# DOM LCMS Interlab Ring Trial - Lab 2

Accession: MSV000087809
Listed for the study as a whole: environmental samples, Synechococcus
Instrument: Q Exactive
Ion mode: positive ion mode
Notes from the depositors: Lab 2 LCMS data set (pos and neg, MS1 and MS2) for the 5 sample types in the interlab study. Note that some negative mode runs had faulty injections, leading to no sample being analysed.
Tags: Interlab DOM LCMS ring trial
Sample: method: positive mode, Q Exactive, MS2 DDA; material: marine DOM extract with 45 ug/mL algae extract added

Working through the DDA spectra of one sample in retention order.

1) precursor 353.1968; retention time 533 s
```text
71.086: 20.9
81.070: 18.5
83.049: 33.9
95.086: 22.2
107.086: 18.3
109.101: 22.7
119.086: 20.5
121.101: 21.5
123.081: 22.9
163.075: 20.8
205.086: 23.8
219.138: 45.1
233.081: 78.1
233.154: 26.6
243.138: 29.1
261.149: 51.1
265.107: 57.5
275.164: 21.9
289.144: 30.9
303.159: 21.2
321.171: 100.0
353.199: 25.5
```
Likely formula C19H28O6 ([M+H]+, ion C19H29O6+). (p = 0.92).
Fragment ions: 353.199 = precursor; 321.171 = C18H25O5+; 303.159 = C18H23O4+; 289.144 = C17H21O4+; 275.164 = C17H23O3+; 265.107 = C14H17O5+; 261.149 = C16H21O3+; 243.138 = C16H19O2+; 233.154 = C15H21O2+; 219.138 = C14H19O2+; 205.086 = C12H13O3+; 163.075 = C10H11O2+; 121.101 = C9H13+; 119.086 = C9H11+; 109.101 = C8H13+; 107.086 = C8H11+; 95.086 = C7H11+; 83.049 = C5H7O+; 81.070 = C6H9+; 71.086 = C5H11+

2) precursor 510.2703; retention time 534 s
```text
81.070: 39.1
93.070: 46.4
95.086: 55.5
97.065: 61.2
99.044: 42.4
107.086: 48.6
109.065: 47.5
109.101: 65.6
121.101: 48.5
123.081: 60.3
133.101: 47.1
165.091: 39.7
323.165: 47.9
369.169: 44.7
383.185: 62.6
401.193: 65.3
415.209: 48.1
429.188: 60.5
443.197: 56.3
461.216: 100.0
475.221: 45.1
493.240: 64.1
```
Composition C26H40NO9+; not identified further. Another ion of the same compound would help confirm this. (p = 0.92).
Fragment ions: 461.216 = C25H33O8+; 383.185 = C23H27O5+; 165.091 = C10H13O2+; 133.101 = C10H13+; 121.101 = C9H13+; 109.101 = C8H13+; 109.065 = C7H9O+; 107.086 = C8H11+; 99.044 = C5H7O2+; 97.065 = C6H9O+; 95.086 = C7H11+; 93.070 = C7H9+; 81.070 = C6H9+

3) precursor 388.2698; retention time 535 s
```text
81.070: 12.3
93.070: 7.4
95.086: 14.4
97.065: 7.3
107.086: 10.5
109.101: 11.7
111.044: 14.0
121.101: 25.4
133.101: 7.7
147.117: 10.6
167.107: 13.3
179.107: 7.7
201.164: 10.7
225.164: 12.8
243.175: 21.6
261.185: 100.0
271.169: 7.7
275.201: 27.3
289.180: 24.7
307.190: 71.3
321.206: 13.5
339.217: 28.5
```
Likely formula C20H34O6 ([M+NH4]+, ion C20H38NO6+). (p = 0.98).
Fragment ions: 339.217 = C19H31O5+; 321.206 = C19H29O4+; 307.190 = C18H27O4+; 289.180 = C18H25O3+; 275.201 = C18H27O2+; 271.169 = C18H23O2+; 261.185 = C17H25O2+; 243.175 = C17H23O+; 225.164 = C17H21+; 201.164 = C15H21+; 179.107 = C11H15O2+; 167.107 = C10H15O2+; 147.117 = C11H15+; 133.101 = C10H13+; 121.101 = C9H13+; 111.044 = C6H7O2+; 109.101 = C8H13+; 107.086 = C8H11+; 97.065 = C6H9O+; 95.086 = C7H11+; 93.070 = C7H9+; 81.070 = C6H9+
